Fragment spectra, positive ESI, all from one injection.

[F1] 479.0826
mass=303.0501, height=100 [C15H11O7+]; mass=85.0291, height=9 [C4H5O2+]; mass=113.0237, height=5 [C5H5O3+]; mass=73.0292, height=3 [C3H5O2+]; mass=131.0340, height=2 [C5H7O4+]; mass=141.0183, height=2 [C6H5O4+]; mass=159.0289, height=1 [C6H7O5+]; mass=71.0135, height=1 [C3H3O2+]; mass=229.0498, height=1; mass=257.0447, height=1; mass=165.0182, height=1
ID: Quercetin-3-O-glucuronide, C21H18O13, [M+H]+, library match (level 2). SMILES O=C(O)C1OC(Oc2c(-c3ccc(O)c(O)c3)oc3cc(O)cc(O)c3c2=O)C(O)C(O)C1O No standard was run, so an isomer is possible. (Flavonoids). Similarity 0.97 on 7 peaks.

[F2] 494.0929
mass=301.0350, height=100 [C15H9O7+]; mass=273.0399, height=24 [C14H9O6+]; mass=245.0451, height=7 [C13H9O5+]; mass=217.0504, height=5 [C12H9O4+]; mass=85.0294, height=4; mass=113.0239, height=2; mass=159.0287, height=1
ID: Likely formula C21H16O13 ([M+NH4]+, ion C21H20NO13+). Confidence 0.96.

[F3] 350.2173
mass=135.1169, height=100 [C10H15+]; mass=188.1642, height=47 [C10H22NO2+]; mass=93.0704, height=39 [C7H9+]; mass=107.0858, height=36 [C8H11+]; mass=95.0860, height=27 [C7H11+]; mass=153.1271, height=22 [C10H17O+]; mass=90.0920, height=20; mass=85.0291, height=20 [C4H5O2+]; mass=145.0499, height=12 [C6H9O4+]; mass=76.9282, height=10; mass=90.9629, height=9; mass=82.9741, height=9; mass=182.2012, height=8; mass=125.0490, height=8; mass=116.8520, height=8
ID: Composition C16H32NO7+; not identified further. Likely class: Prenol lipids. Confidence 1.00.

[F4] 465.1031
mass=303.0503, height=100 [C15H11O7+]; mass=85.0291, height=8 [C4H5O2+]; mass=97.0290, height=3 [C5H5O2+]; mass=127.0392, height=2 [C6H7O3+]; mass=69.0343, height=2; mass=145.0497, height=1 [C6H9O4+]; mass=61.0293, height=1; mass=229.0497, height=1 [C13H9O4+]; mass=257.0451, height=1 [C14H9O5+]
ID: [M+H]+ of Hyperoside (C21H20O12); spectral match. c1c(-c2oc3cc(O)cc(O)c3c(=O)c2OC2OC(CO)C(O)C(O)C2O)ccc(O)c1O Alternative with the same formula: Isoquercitroside (O=c1c(OC2OC(C(O)CO)C(O)C2O)c(-c2ccc(O)c(O)c2)oc2cc(O)cc(O)c12). Belongs to Phenylpropanoids and polyketides / Flavonoids. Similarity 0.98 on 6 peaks.

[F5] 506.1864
mass=91.0549, height=100 [C7H7+]; mass=127.0393, height=61 [C6H7O3+]; mass=85.0291, height=50 [C4H5O2+]; mass=105.0187, height=40 [C3H5O4+]; mass=97.0290, height=33 [C5H5O2+]; mass=109.0289, height=21 [C6H5O2+]; mass=231.0501, height=18 [C9H11O7+]; mass=69.0344, height=18 [C4H5O+]; mass=189.0395, height=16 [C7H9O6+]; mass=87.0083, height=16 [C3H3O3+]; mass=273.0606, height=15 [C11H13O8+]; mass=73.0292, height=13 [C3H5O2+]; mass=321.0975, height=12; mass=339.1079, height=12 [C16H19O8+]; mass=363.0933, height=11 [C14H19O11+]; mass=241.0711, height=11 [C11H13O6+]; mass=213.0396, height=9 [C9H9O6+]; mass=145.0498, height=9 [C6H9O4+]; mass=223.0605, height=9 [C11H11O5+]; mass=115.0394, height=8 [C5H7O3+]; mass=81.0342, height=8 [C5H5O+]; mass=327.0709, height=8; mass=103.0396, height=8 [C4H7O3+]; mass=99.0447, height=7 [C5H7O2+]; mass=57.0344, height=7 [C3H5O+]; mass=249.0602, height=7 [C9H13O8+]; mass=181.0495, height=7 [C9H9O4+]; mass=150.0764, height=6 [C5H12NO4+]; mass=217.0881, height=6; mass=125.0236, height=6 [C6H5O3+]; mass=199.0762, height=5 [C13H11O2+]; mass=345.0817, height=5 [C14H17O10+]; mass=151.0392, height=5 [C8H7O3+]; mass=195.0654, height=5 [C10H11O4+]; mass=171.0801, height=4 [C12H11O+]; mass=303.0867, height=4
ID: Likely formula C21H28O13 ([M+NH4]+, ion C21H32NO13+). Confidence 0.98.

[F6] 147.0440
mass=119.0492, height=100 [C8H7O+ (loss of CO)]; mass=91.0547, height=55 [C7H7+ (loss of C2O2)]; mass=147.0437, height=53 [C9H7O2+ (precursor)]; mass=71.0143, height=12; mass=80.9326, height=11; mass=100.9429, height=10; mass=85.1108, height=10; mass=62.0073, height=9
ID: Composition C9H7O2+; not identified further. Confidence 1.00.

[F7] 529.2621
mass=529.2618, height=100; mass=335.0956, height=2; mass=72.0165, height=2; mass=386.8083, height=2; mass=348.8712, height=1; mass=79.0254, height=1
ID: Unassigned.

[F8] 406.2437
mass=227.1642, height=100 [C13H23O3+]; mass=209.1539, height=95 [C13H21O2+]; mass=191.1430, height=41 [C13H19O+]; mass=177.0550, height=36 [C10H9O3+]; mass=125.0965, height=33 [C8H13O+]; mass=173.1316, height=22; mass=121.1016, height=19 [C9H13+]; mass=85.0289, height=18 [C4H5O2+]; mass=107.0855, height=16 [C8H11+]; mass=261.1508, height=14; mass=89.9321, height=14; mass=78.9132, height=14; mass=93.0166, height=13
ID: Likely formula C19H32O8 ([M+NH4]+, ion C19H36NO8+). Confidence 0.91.

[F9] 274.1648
mass=211.1328, height=100 [C12H19O3+ (loss of CH5NO2)]; mass=239.1278, height=50 [C13H19O4+ (loss of H2O + NH3)]; mass=193.1225, height=30 [C12H17O2+ (loss of CH7NO3)]; mass=257.1379, height=27; mass=221.1171, height=21 [C13H17O3+ (loss of 2 H2O + NH3)]; mass=175.1124, height=8 [C12H15O+ (loss of CH9NO4)]; mass=153.0910, height=5 [C9H13O2+]; mass=135.0804, height=4 [C9H11O+]; mass=83.0497, height=4; mass=239.1047, height=4; mass=151.1120, height=3; mass=211.1532, height=3; mass=211.1118, height=2; mass=137.0953, height=2; mass=203.1053, height=2; mass=72.0160, height=2; mass=147.1179, height=2; mass=189.7700, height=2; mass=69.1028, height=1
ID: Likely formula C13H20O5 ([M+NH4]+, ion C13H24NO5+). Confidence 0.96.
Structure candidates for C13H20O5 [M+NH4]+, most likely first: CC1CC(C)(C2OC(=O)C(C)C(O)C2C)OC1=O, p=15%; none of these, p=85%

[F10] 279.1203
mass=279.1201, height=100 [C13H20NaO5+ (precursor)]; mass=149.0234, height=12 [C8H5O3+]; mass=71.0708, height=4; mass=245.2726, height=4; mass=138.0269, height=4
ID: Likely formula C13H20O5 ([M+Na]+, ion C13H20NaO5+). Another ion of the same compound would help confirm this. Confidence 0.92.

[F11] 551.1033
mass=303.0499, height=100 [C15H11O7+]; mass=85.0290, height=10 [C4H5O2+]; mass=127.0391, height=8 [C6H7O3+]; mass=109.0287, height=6 [C6H5O2+]; mass=81.0342, height=5 [C5H5O+]; mass=159.0288, height=4 [C6H7O5+]; mass=69.0343, height=3 [C4H5O+]; mass=97.0289, height=3 [C5H5O2+]; mass=145.0496, height=3 [C6H9O4+]; mass=87.0083, height=2 [C3H3O3+]; mass=99.0445, height=2 [C5H7O2+]; mass=105.0186, height=2 [C3H5O4+]; mass=231.0501, height=1; mass=73.0291, height=1 [C3H5O2+]; mass=55.0187, height=1 [C3H3O+]; mass=257.0445, height=1
ID: Quercetin 3-O-malonylglucoside, C24H22O15, [M+H]+, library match (level 2). SMILES O=C(O)CC(=O)OCC1OC(Oc2c(-c3ccc(O)c(O)c3)oc3cc(O)cc(O)c3c2=O)C(O)C(O)C1O Regioisomers cannot be ruled out by MS2. (Phenylpropanoids and polyketides > Flavonoids). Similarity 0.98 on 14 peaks.

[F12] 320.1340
mass=135.0806, height=100 [C9H11O+]; mass=181.0860, height=85 [C10H13O3+]; mass=199.0967, height=81 [C10H15O4+]; mass=93.0705, height=78 [C7H9+]; mass=163.0754, height=75 [C10H11O2+]; mass=107.0860, height=41 [C8H11+]; mass=153.0911, height=39 [C9H13O2+]; mass=303.1077, height=19 [C13H19O8+ (loss of NH3)]; mass=117.0702, height=14 [C9H9+]; mass=91.0548, height=14 [C7H7+]; mass=121.0652, height=14 [C8H9O+]; mass=119.0859, height=13 [C9H11+]; mass=137.0961, height=13 [C9H13O+]; mass=79.0549, height=12 [C6H7+]; mass=285.0970, height=10 [C13H17O7+ (loss of H2O + NH3)]; mass=267.0859, height=8; mass=107.0497, height=7 [C7H7O+]; mass=125.0963, height=6 [C8H13O+]; mass=139.0755, height=6 [C8H11O2+]; mass=145.0652, height=4; mass=61.0292, height=3; mass=55.0187, height=3; mass=111.0807, height=2; mass=67.0550, height=2; mass=81.0705, height=2; mass=95.0863, height=1; mass=320.1349, height=1 [C13H22NO8+ (precursor)]; mass=153.0543, height=1; mass=85.0290, height=1; mass=97.0654, height=1; mass=95.0496, height=1
ID: Likely formula C13H18O8 ([M+NH4]+, ion C13H22NO8+). Likely class: Carboxylic acids and derivatives. Confidence 1.00.

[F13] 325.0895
mass=325.0896, height=100 [C13H18NaO8+ (precursor)]; mass=221.0786, height=11 [C10H14NaO4+]; mass=281.0999, height=7 [C12H18NaO6+ (loss of CO2)]; mass=239.0893, height=6 [C10H16NaO5+ (loss of C3H2O3)]; mass=177.0887, height=4 [C9H14NaO2+]; mass=163.0389, height=3 [C9H7O3+]; mass=127.0004, height=2 [C3H4NaO4+]
ID: Composition C13H18NaO8+; not identified further. Confidence 0.95.

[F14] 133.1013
mass=133.1013, height=100 [C10H13+ (precursor)]; mass=105.0705, height=48 [C8H9+ (loss of C2H4)]; mass=115.0178, height=11; mass=76.9102, height=11; mass=53.9264, height=10
ID: Composition C10H13+; not identified further. Confidence 0.98.

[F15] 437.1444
mass=147.0444, height=100 [C9H7O2+]; mass=309.0979, height=13 [C15H17O7+]; mass=291.0863, height=6 [C15H15O6+]; mass=165.0549, height=6 [C9H9O3+]; mass=107.0499, height=4; mass=119.0500, height=4; mass=437.1411, height=4 [C21H25O10+ (precursor)]; mass=85.0290, height=3; mass=63.9223, height=2
ID: Composition C21H25O10+; not identified further. Likely class: Cinnamic acids and derivatives. Confidence 0.93.

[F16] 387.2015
mass=165.0913, height=100 [C10H13O2+]; mass=207.1383, height=36 [C13H19O2+]; mass=225.1487, height=22 [C13H21O3+]; mass=189.1280, height=9 [C13H17O+]; mass=85.0292, height=5 [C4H5O2+]; mass=137.0965, height=4; mass=149.0969, height=2; mass=151.0764, height=2; mass=163.1118, height=1
ID: Composition C19H31O8+; not identified further. Confidence 0.96.

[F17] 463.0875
mass=287.0552, height=100 [C15H11O6+]; mass=85.0291, height=8 [C4H5O2+]; mass=113.0237, height=4 [C5H5O3+]; mass=73.0292, height=2 [C3H5O2+]; mass=131.0342, height=2 [C5H7O4+]; mass=141.0183, height=2 [C6H5O4+]; mass=159.0289, height=2 [C6H7O5+]; mass=71.0136, height=1 [C3H3O2+]
ID: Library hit: Kaempferol 3-glucuronide; C21H18O12; [M+H]+; O=C(O)C1OC(Oc2c(-c3ccc(O)cc3)oc3cc(O)cc(O)c3c2=O)C(O)C(O)C1O. Stereochemistry is not determined. Compound class: Phenylpropanoids and polyketides > Flavonoids. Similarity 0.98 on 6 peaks.

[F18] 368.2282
mass=135.1171, height=100 [C10H15+]; mass=153.1276, height=94 [C10H17O+]; mass=109.1017, height=40 [C8H13+]; mass=95.0863, height=40 [C7H11+]; mass=107.0860, height=34 [C8H11+]; mass=189.1487, height=32 [C10H21O3+]; mass=171.1384, height=31 [C10H19O2+]; mass=93.0705, height=29 [C7H9+]; mass=81.0705, height=23 [C6H9+]; mass=69.0706, height=22 [C5H9+]; mass=123.1174, height=12; mass=97.0653, height=6 [C6H9O+]; mass=85.0290, height=6 [C4H5O2+]; mass=137.1330, height=5; mass=83.0858, height=4
ID: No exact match. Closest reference: 2-(hydroxymethyl)-6-(6-hydroxy-6-methyl-3-propan-2-ylcyclohex-3-en-1-yl)oxyoxane-3,4,5-triol, CC(C)C1=CCC(C)(O)C(OC2OC(CO)C(O)C(O)C2O)C1 ([M+NH4]+ 350.2173), shifted by +18.0106 (+H2O). 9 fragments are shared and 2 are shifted. Ion formula C16H34NO8+. The scaffold is a hypothesis. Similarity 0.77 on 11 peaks.
